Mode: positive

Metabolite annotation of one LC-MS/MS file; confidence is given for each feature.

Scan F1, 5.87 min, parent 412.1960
TALL [50-100%] at m/z 377.1577 [C20H25O7+ loss of H2O + NH3],331.1528 [C19H23O5+ loss of CH7NO3],359.1475 [C20H23O6+ loss of 2 H2O + NH3],313.1419 [C19H21O4+ loss of CH9NO4].
MEDIUM [15-50%] at m/z 395.1691 [C20H27O8+ loss of NH3],285.1475 [C18H21O3+],349.1639 [C19H25O6+ loss of CH5NO2],303.1578 [C18H23O4+],341.1375 [C20H21O5+ loss of H9NO3],271.1318 [C17H19O3+],359.1852,257.1532 [C17H21O2+],313.1782,267.1373 [C18H19O2+].
C20H30NO8+; most likely C20H26O8 as [M+NH4]+. No structure assigned. Confidence 0.97.

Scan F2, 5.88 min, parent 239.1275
TALL [50-100%] at m/z 239.1272 [C13H19O4+ precursor].
MEDIUM [15-50%] at m/z 197.1168 [C11H17O3+ loss of C2H2O],193.0855 [C11H13O3+ loss of C2H6O].
SHORT [0-15%] at m/z 193.1219 [C12H17O2+ loss of CH2O2],221.1167 [C13H17O3+ loss of H2O],141.0543 [C7H9O3+ loss of C6H10O],135.1165 [C10H15+],175.1114 [C12H15O+ loss of CH2O2 + H2O],179.1063 [C11H15O2+ loss of C2H4O2],109.1010 [C8H13+],107.0853 [C8H11+],183.0648 [C9H11O4+ loss of C4H8],135.0802 [C9H11O+],137.0594 [C8H9O2+].
C13H19O4+; most likely C13H18O4 as [M+H]+. No structure assigned. Confidence 0.92.

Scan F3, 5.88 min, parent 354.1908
TALL [50-100%] at m/z 319.1534 [C18H23O5+ loss of H2O + NH3],337.1630 [C18H25O6+ loss of NH3].
MEDIUM [15-50%] at m/z 273.1477 [C17H21O3+ loss of CH7NO3],301.1426 [C18H21O4+ loss of 2 H2O + NH3],263.1272 [C15H19O4+ loss of C3H9NO2],291.1582 [C17H23O4+ loss of CH5NO2],354.1928 [C18H28NO6+ precursor],245.1529 [C16H21O2+],217.1220 [C14H17O2+],245.1167 [C15H17O3+],255.1378 [C17H19O2+ loss of CH9NO4],259.1322 [C16H19O3+ loss of C2H9NO3],337.1266,231.1378 [C15H19O2+].
C18H28NO6+; most likely C18H24O6 as [M+NH4]+. No structure assigned. Confidence 0.98.

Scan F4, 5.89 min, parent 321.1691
TALL [50-100%] at m/z 321.1683 [C18H25O5+ precursor],303.1583 [C18H23O4+ loss of H2O].
MEDIUM [15-50%] at m/z 257.1526 [C17H21O2+ loss of CH2O2 + H2O],285.1478 [C18H21O3+ loss of 2 H2O],275.1636 [C17H23O3+ loss of CH2O2],303.1221,243.1373 [C16H19O2+ loss of C2H6O3].
SHORT [0-15%] at m/z 261.1475 [C16H21O3+ loss of C2H4O2],215.1425 [C15H19O+],159.1166 [C12H15+],303.1947,201.1265 [C14H17O+],257.1161 [C16H17O3+ loss of C2H8O2],135.0800 [C9H11O+].
Composition C18H25O5+; not identified further. Confidence 1.00.

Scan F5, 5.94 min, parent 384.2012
TALL [50-100%] at m/z 349.1640 [C19H25O6+ loss of H2O + NH3],331.1532 [C19H23O5+ loss of 2 H2O + NH3],303.1579 [C18H23O4+ loss of CH7NO3],285.1476 [C18H21O3+ loss of CH9NO4],367.1744 [C19H27O7+ loss of NH3].
MEDIUM [15-50%] at m/z 321.1685 [C18H25O5+ loss of CH5NO2],257.1534 [C17H21O2+],349.1261,313.1418 [C19H21O4+ loss of H9NO3],243.1368 [C16H19O2+],303.1218 [C17H19O5+ loss of C2H11NO2],331.1898,367.1364,289.1427 [C17H21O4+ loss of C2H9NO3].
C19H30NO7+; most likely C19H26O7 as [M+NH4]+. No structure assigned. Confidence 0.96.

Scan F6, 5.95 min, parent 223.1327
TALL [50-100%] at m/z 163.1114 [C11H15O+ loss of C2H4O2],223.1317 [C13H19O3+ precursor],205.1218 [C13H17O2+ loss of H2O].
MEDIUM [15-50%] at m/z 107.0853 [C8H11+],167.0699 [C9H11O3+ loss of C4H8],177.1270 [C12H17O+ loss of CH2O2],121.1008 [C9H13+],159.1167 [C12H15+ loss of CH2O2 + H2O],145.1010 [C11H13+ loss of C2H6O3],165.0910 [C10H13O2+ loss of C3H6O],119.0853 [C9H11+],123.0803 [C8H11O+],181.1222 [C11H17O2+ loss of C2H2O],125.0594 [C7H9O2+ loss of C6H10O].
Composition C13H19O3+; not identified further. Confidence 1.00.

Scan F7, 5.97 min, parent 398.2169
TALL [50-100%] at m/z 363.1802 [C20H27O6+ loss of H2O + NH3],363.1422,345.1692 [C20H25O5+ loss of 2 H2O + NH3],317.1373 [C18H21O5+ loss of C2H11NO2],299.1630 [C19H23O3+ loss of CH9NO4],381.1480,317.1742 [C19H25O4+ loss of CH7NO3].
MEDIUM [15-50%] at m/z 335.1476 [C18H23O6+ loss of C2H9NO],345.1317,327.1581 [C20H23O4+ loss of H9NO3],299.1266 [C18H19O4+ loss of C2H13NO3],381.1987,271.1338,271.1671.
C20H32NO7+; most likely C20H28O7 as [M+NH4]+. No structure assigned. Confidence 0.95.

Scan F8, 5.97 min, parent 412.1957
TALL [50-100%] at m/z 377.1588 [C20H25O7+ loss of H2O + NH3],395.1685 [C20H27O8+ loss of NH3],331.1531 [C19H23O5+ loss of CH7NO3],359.1479 [C20H23O6+ loss of 2 H2O + NH3].
MEDIUM [15-50%] at m/z 349.1636 [C19H25O6+ loss of CH5NO2],313.1424 [C19H21O4+ loss of CH9NO4],285.1476 [C18H21O3+],359.1852,303.1581 [C18H23O4+],377.1970,341.1373 [C20H21O5+ loss of H9NO3],317.1374 [C18H21O5+ loss of C2H9NO3],341.1748,331.1897.
C20H30NO8+; most likely C20H26O8 as [M+NH4]+. No structure assigned. Confidence 0.96.

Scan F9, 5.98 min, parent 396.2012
TALL [50-100%] at m/z 361.1641 [C20H25O6+ loss of H2O + NH3],379.1750 [C20H27O7+ loss of NH3],343.1534 [C20H23O5+ loss of 2 H2O + NH3],315.1575 [C19H23O4+ loss of CH7NO3].
MEDIUM [15-50%] at m/z 297.1475 [C19H21O3+ loss of CH9NO4],333.1693 [C19H25O5+ loss of CH5NO2],361.1262,214.1587 [C15H20N+],269.1531 [C18H21O2+],379.1363,325.1422 [C20H21O4+ loss of H9NO3],333.1320 [C18H21O6+ loss of C2H9NO],255.1370 [C17H19O2+],343.1905.
Composition C20H30NO7+; not identified further. Confidence 1.00.

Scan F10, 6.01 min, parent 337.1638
TALL [50-100%] at m/z 337.1625 [C18H25O6+ precursor],319.1531 [C18H23O5+ loss of H2O].
MEDIUM [15-50%] at m/z 273.1478 [C17H21O3+ loss of CH2O2 + H2O],301.1424 [C18H21O4+ loss of 2 H2O],319.1898,291.1581 [C17H23O4+ loss of CH2O2],301.1783,213.1272 [C15H17O+],145.1011 [C11H13+],245.1527 [C16H21O2+ loss of C2H4O4],95.0854 [C7H11+],255.1377 [C17H19O2+ loss of CH6O4],159.1170 [C12H15+],109.0647 [C7H9O+].
Composition C18H25O6+; not identified further. Confidence 1.00.

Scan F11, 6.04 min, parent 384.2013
TALL [50-100%] at m/z 349.1639 [C19H25O6+ loss of H2O + NH3],331.1532 [C19H23O5+ loss of 2 H2O + NH3],321.1690 [C18H25O5+ loss of CH5NO2],367.1743 [C19H27O7+ loss of NH3],303.1573 [C18H23O4+ loss of CH7NO3].
MEDIUM [15-50%] at m/z 349.1264,285.1474 [C18H21O3+ loss of CH9NO4],367.1365,321.1329 [C17H21O6+ loss of C2H9NO],331.1897.
SHORT [0-15%] at m/z 257.1528 [C17H21O2+],384.2011 [C19H30NO7+ precursor],313.1423 [C19H21O4+ loss of H9NO3],349.2004.
C19H30NO7+; most likely C19H26O7 as [M+NH4]+. No structure assigned. Confidence 0.95.

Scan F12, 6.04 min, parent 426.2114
TALL [50-100%] at m/z 391.1754 [C21H27O7+ loss of H2O + NH3],373.1634 [C21H25O6+ loss of 2 H2O + NH3],345.1693 [C20H25O5+ loss of CH7NO3].
MEDIUM [15-50%] at m/z 409.1884,327.1582 [C20H23O4+ loss of CH9NO4],299.1631 [C19H23O3+],363.1801 [C20H27O6+ loss of CH5NO2],355.1532 [C21H23O5+ loss of H9NO3],391.1356,373.2017,285.1478 [C18H21O3+],331.1524 [C19H23O5+ loss of C2H9NO3],309.1465 [C20H21O3+],385.1631.
C21H32NO8+; most likely C21H28O8 as [M+NH4]+. No structure assigned. Confidence 0.94.

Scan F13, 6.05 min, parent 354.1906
TALL [50-100%] at m/z 319.1533 [C18H23O5+ loss of H2O + NH3],337.1636 [C18H25O6+ loss of NH3].
MEDIUM [15-50%] at m/z 273.1477 [C17H21O3+ loss of CH7NO3],291.1581 [C17H23O4+ loss of CH5NO2],301.1427 [C18H21O4+ loss of 2 H2O + NH3],245.1527 [C16H21O2+],231.1374 [C15H19O2+],255.1376 [C17H19O2+ loss of CH9NO4],227.1423 [C16H19O+],259.1320 [C16H19O3+ loss of C2H9NO3],301.1783,319.1895,337.1264,171.1166 [C13H15+].
C18H28NO6+; most likely C18H24O6 as [M+NH4]+. No structure assigned. Confidence 0.98.

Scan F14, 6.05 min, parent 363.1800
TALL [50-100%] at m/z 363.1785 [C20H27O6+ precursor].
MEDIUM [15-50%] at m/z 345.1690 [C20H25O5+ loss of H2O],327.1586 [C20H23O4+ loss of 2 H2O],299.1627 [C19H23O3+ loss of CH2O2 + H2O],317.1734 [C19H25O4+ loss of CH2O2].
SHORT [0-15%] at m/z 345.1315,100.0392,299.1263 [C18H19O4+ loss of C2H8O2],135.0803 [C9H11O+],303.1574 [C18H23O4+ loss of C2H4O2],271.1678 [C18H23O2+ loss of C2H4O4],257.1525 [C17H21O2+],243.1374 [C16H19O2+],317.1371 [C18H21O5+ loss of C2H6O].
Composition C20H27O6+; not identified further. Confidence 1.00.

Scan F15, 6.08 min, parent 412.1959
TALL [50-100%] at m/z 377.1583 [C20H25O7+ loss of H2O + NH3],359.1476 [C20H23O6+ loss of 2 H2O + NH3],331.1529 [C19H23O5+ loss of CH7NO3],395.1668.
MEDIUM [15-50%] at m/z 313.1419 [C19H21O4+ loss of CH9NO4],349.1640 [C19H25O6+ loss of CH5NO2],377.1969,285.1473 [C18H21O3+],303.1578 [C18H23O4+],83.0490 [C5H7O+],359.1860,341.1364 [C20H21O5+ loss of H9NO3],412.1925 [C20H30NO8+ precursor],331.1897.
C20H30NO8+; most likely C20H26O8 as [M+NH4]+. No structure assigned. Confidence 0.94.

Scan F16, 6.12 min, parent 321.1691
TALL [50-100%] at m/z 131.0336 [C5H7O4+],321.1683 [C18H25O5+ precursor].
MEDIUM [15-50%] at m/z 303.1582 [C18H23O4+ loss of H2O],261.1479 [C16H21O3+ loss of C2H4O2],257.1520 [C17H21O2+ loss of CH2O2 + H2O],285.1476 [C18H21O3+ loss of 2 H2O],111.0438 [C6H7O2+].
SHORT [0-15%] at m/z 243.1377 [C16H19O2+ loss of C2H6O3],275.1638 [C17H23O3+ loss of CH2O2],159.1168 [C12H15+],157.1008 [C12H13+],109.0647 [C7H9O+],175.1111 [C12H15O+],203.1061 [C13H15O2+].
Composition C18H25O5+; not identified further. Confidence 1.00.

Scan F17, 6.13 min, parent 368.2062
TALL [50-100%] at m/z 333.1691 [C19H25O5+ loss of H2O + NH3],315.1579 [C19H23O4+ loss of 2 H2O + NH3],351.1803 [C19H27O6+ loss of NH3],287.1629 [C18H23O3+ loss of CH7NO3].
MEDIUM [15-50%] at m/z 333.1317,351.1421,305.1740 [C18H25O4+ loss of CH5NO2],305.1370 [C17H21O5+ loss of C2H9NO],269.1527 [C18H21O2+ loss of CH9NO4],287.1271 [C17H19O4+ loss of C2H11NO2],259.1677 [C17H23O2+],368.2086 [C19H30NO6+ precursor],297.1479 [C19H21O3+ loss of H9NO3].
SHORT [0-15%] at m/z 315.1221.
C19H30NO6+; most likely C19H26O6 as [M+NH4]+. No structure assigned. Confidence 0.97.

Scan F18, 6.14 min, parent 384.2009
TALL [50-100%] at m/z 349.1633 [C19H25O6+ loss of H2O + NH3],320.1826,331.1525 [C19H23O5+ loss of 2 H2O + NH3],303.1576 [C18H23O4+ loss of CH7NO3],367.1740 [C19H27O7+ loss of NH3].
MEDIUM [15-50%] at m/z 285.1472 [C18H21O3+ loss of CH9NO4],321.1687 [C18H25O5+ loss of CH5NO2],117.0907 [C6H13O2+],257.1525 [C17H21O2+],313.1414 [C19H21O4+ loss of H9NO3],349.1263,275.1629 [C17H23O3+],307.1534 [C17H23O5+ loss of C2H7NO2],321.1317 [C17H21O6+ loss of C2H9NO].
C19H30NO7+; most likely C19H26O7 as [M+NH4]+. No structure assigned. Confidence 0.94.

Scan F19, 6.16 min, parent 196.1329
TALL [50-100%] at m/z 196.1326 [C11H18NO2+ precursor],178.1221 [C11H16NO+ loss of H2O].
MEDIUM [15-50%] at m/z 113.9634.
SHORT [0-15%] at m/z 131.9739,150.0904 [C9H12NO+ loss of C2H6O],154.0859 [C8H12NO2+ loss of C3H6],109.1009 [C8H13+ loss of C3H5NO2],107.0855,150.1271,136.0751,131.9962,105.0694,155.1063,95.0855.
Composition C11H18NO2+; not identified further. Confidence 1.00.

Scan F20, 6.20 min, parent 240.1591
TALL [50-100%] at m/z 240.1587 [C13H22NO3+ precursor].
MEDIUM [15-50%] at m/z 222.1483 [C13H20NO2+ loss of H2O].
SHORT [0-15%] at m/z 194.1535 [C12H20NO+ loss of CH2O2],196.1692 [C12H22NO+ loss of CO2],212.1639 [C12H22NO2+ loss of CO],124.1119 [C8H14N+],205.1226 [C13H17O2+ loss of H2O + NH3],98.0962 [C6H12N+],176.1430 [C12H18N+ loss of CH2O2 + H2O],223.1329 [C13H19O3+ loss of NH3],204.1376 [C13H18NO+ loss of 2 H2O],178.1589 [C12H20N+ loss of CH2O3],100.0751 [C5H10NO+],152.1432 [C10H18N+ loss of C3H4O3].
Composition C13H22NO3+; not identified further. Confidence 1.00.

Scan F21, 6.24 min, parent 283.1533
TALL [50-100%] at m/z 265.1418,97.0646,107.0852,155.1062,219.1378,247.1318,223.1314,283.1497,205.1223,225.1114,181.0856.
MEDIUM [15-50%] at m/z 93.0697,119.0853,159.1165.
Not annotated.

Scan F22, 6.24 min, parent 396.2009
TALL [50-100%] at m/z 361.1639 [C20H25O6+ loss of H2O + NH3],379.1750 [C20H27O7+ loss of NH3],343.1531 [C20H23O5+ loss of 2 H2O + NH3],315.1572 [C19H23O4+ loss of CH7NO3].
MEDIUM [15-50%] at m/z 333.1690 [C19H25O5+ loss of CH5NO2],297.1477 [C19H21O3+ loss of CH9NO4],269.1521 [C18H21O2+],396.2035 [C20H30NO7+ precursor],379.1356,364.2300,301.1422 [C18H21O4+ loss of C2H9NO3],255.1367 [C17H19O2+],361.2007,361.1261.
C20H30NO7+; most likely C20H26O7 as [M+NH4]+. No structure assigned. Confidence 0.97.

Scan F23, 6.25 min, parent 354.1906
TALL [50-100%] at m/z 319.1532 [C18H23O5+ loss of H2O + NH3],337.1636 [C18H25O6+ loss of NH3],263.1269 [C15H19O4+ loss of C3H9NO2].
MEDIUM [15-50%] at m/z 291.1582 [C17H23O4+ loss of CH5NO2],301.1425 [C18H21O4+ loss of 2 H2O + NH3],273.1478 [C17H21O3+ loss of CH7NO3],319.1896,245.1172 [C15H17O3+],301.1787,217.1220 [C14H17O2+],255.1373 [C17H19O2+ loss of CH9NO4],245.1533 [C16H21O2+],201.1266 [C14H17O+],171.1164 [C13H15+].
C18H28NO6+; most likely C18H24O6 as [M+NH4]+. No structure assigned. Confidence 0.96.

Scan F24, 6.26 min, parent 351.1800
TALL [50-100%] at m/z 351.1777 [C19H27O6+ precursor],333.1689 [C19H25O5+ loss of H2O],315.1582 [C19H23O4+ loss of 2 H2O],287.1629 [C18H23O3+ loss of CH2O2 + H2O].
MEDIUM [15-50%] at m/z 163.1112 [C11H15O+],153.0906 [C9H13O2+],164.0704,305.1741 [C18H25O4+ loss of CH2O2],191.1063 [C12H15O2+],333.1320,161.0952 [C11H13O+],334.1697,273.1476 [C17H21O3+ loss of C2H6O3],133.1006 [C10H13+].
Composition C19H27O6+; not identified further. Confidence 0.99.

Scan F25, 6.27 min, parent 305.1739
TALL [50-100%] at m/z 305.1738 [C18H25O4+ precursor],287.1631 [C18H23O3+ loss of H2O].
MEDIUM [15-50%] at m/z 269.1529 [C18H21O2+ loss of 2 H2O],245.1525 [C16H21O2+ loss of C2H4O2],287.1274,259.1328 [C16H19O3+ loss of C2H6O],259.1675,145.1008 [C11H13+],157.1008 [C12H13+],107.0855 [C8H11+],241.1575 [C17H21O+ loss of CH2O2 + H2O],151.0754 [C9H11O2+],218.1255,187.1113 [C13H15O+].
Composition C18H25O4+; not identified further. Confidence 1.00.

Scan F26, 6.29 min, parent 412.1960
TALL [50-100%] at m/z 377.1581 [C20H25O7+ loss of H2O + NH3],359.1478 [C20H23O6+ loss of 2 H2O + NH3],395.1665.
MEDIUM [15-50%] at m/z 331.1531 [C19H23O5+ loss of CH7NO3],313.1421 [C19H21O4+ loss of CH9NO4],349.1639 [C19H25O6+ loss of CH5NO2],359.1856,377.1971,313.1784,303.1559,331.1899,149.0956 [C10H13O+],341.1742,285.1480 [C18H21O3+].
C20H30NO8+; most likely C20H26O8 as [M+NH4]+. No structure assigned. Confidence 0.93.

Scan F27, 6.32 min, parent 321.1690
TALL [50-100%] at m/z 321.1684 [C18H25O5+ precursor],303.1582 [C18H23O4+ loss of H2O],261.1475 [C16H21O3+ loss of C2H4O2].
MEDIUM [15-50%] at m/z 137.0956 [C9H13O+],243.1369 [C16H19O2+ loss of C2H6O3],285.1478 [C18H21O3+ loss of 2 H2O],275.1636 [C17H23O3+ loss of CH2O2],257.1266,257.1534 [C17H21O2+ loss of CH2O2 + H2O],109.1007 [C8H13+],215.1431 [C15H19O+].
SHORT [0-15%] at m/z 303.1274,145.1005 [C11H13+],159.1167 [C12H15+].
Composition C18H25O5+; not identified further. Confidence 1.00.

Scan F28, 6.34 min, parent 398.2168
TALL [50-100%] at m/z 363.1801 [C20H27O6+ loss of H2O + NH3],345.1692 [C20H25O5+ loss of 2 H2O + NH3],363.1422,299.1628 [C19H23O3+ loss of CH9NO4],131.0699 [C6H11O3+],381.1945.
MEDIUM [15-50%] at m/z 317.1740 [C19H25O4+ loss of CH7NO3],317.1371 [C18H21O5+ loss of C2H11NO2],327.1582 [C20H23O4+ loss of H9NO3],335.1480 [C18H23O6+ loss of C2H9NO],381.1461,345.1321,303.1584 [C18H23O4+ loss of C2H9NO3],335.1837 [C19H27O5+ loss of CH5NO2].
C20H32NO7+; most likely C20H28O7 as [M+NH4]+. No structure assigned. Confidence 0.96.

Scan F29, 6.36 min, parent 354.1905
TALL [50-100%] at m/z 319.1530 [C18H23O5+ loss of H2O + NH3],337.1639 [C18H25O6+ loss of NH3],291.1573 [C17H23O4+ loss of CH5NO2].
MEDIUM [15-50%] at m/z 301.1425 [C18H21O4+ loss of 2 H2O + NH3],273.1475 [C17H21O3+ loss of CH7NO3],319.1897,301.1784,245.1531 [C16H21O2+],101.0594 [C5H9O2+].
SHORT [0-15%] at m/z 255.1381 [C17H19O2+ loss of CH9NO4],171.1167 [C13H15+],145.1013 [C11H13+],231.1368 [C15H19O2+],336.2696.
C18H28NO6+; most likely C18H24O6 as [M+NH4]+. No structure assigned. Confidence 0.98.

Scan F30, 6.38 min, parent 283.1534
TALL [50-100%] at m/z 225.1115 [C12H17O4+ loss of C3H6O],265.1420 [C15H21O4+ loss of H2O].
MEDIUM [15-50%] at m/z 97.0646 [C6H9O+],207.1013 [C12H15O3+ loss of C3H8O2],283.1502 [C15H23O5+ precursor],219.1379 [C14H19O2+ loss of CH2O2 + H2O],167.0701 [C9H11O3+],247.1319 [C15H19O3+ loss of 2 H2O],181.0854 [C10H13O3+],179.1064 [C11H15O2+],107.0854 [C8H11+],205.1212 [C13H17O2+ loss of C2H6O3],99.0802,223.1327 [C13H19O3+ loss of C2H4O2].
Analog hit: Dihydroartemisinin | CC1CCC2C(C)C(O)OC3OC4(C)CCC1C32OO4 | [M+H-2H2O]+ | delta +34.0055 | +H2O2. Ion formula C15H23O5+. Treat the relationship as a lead only.
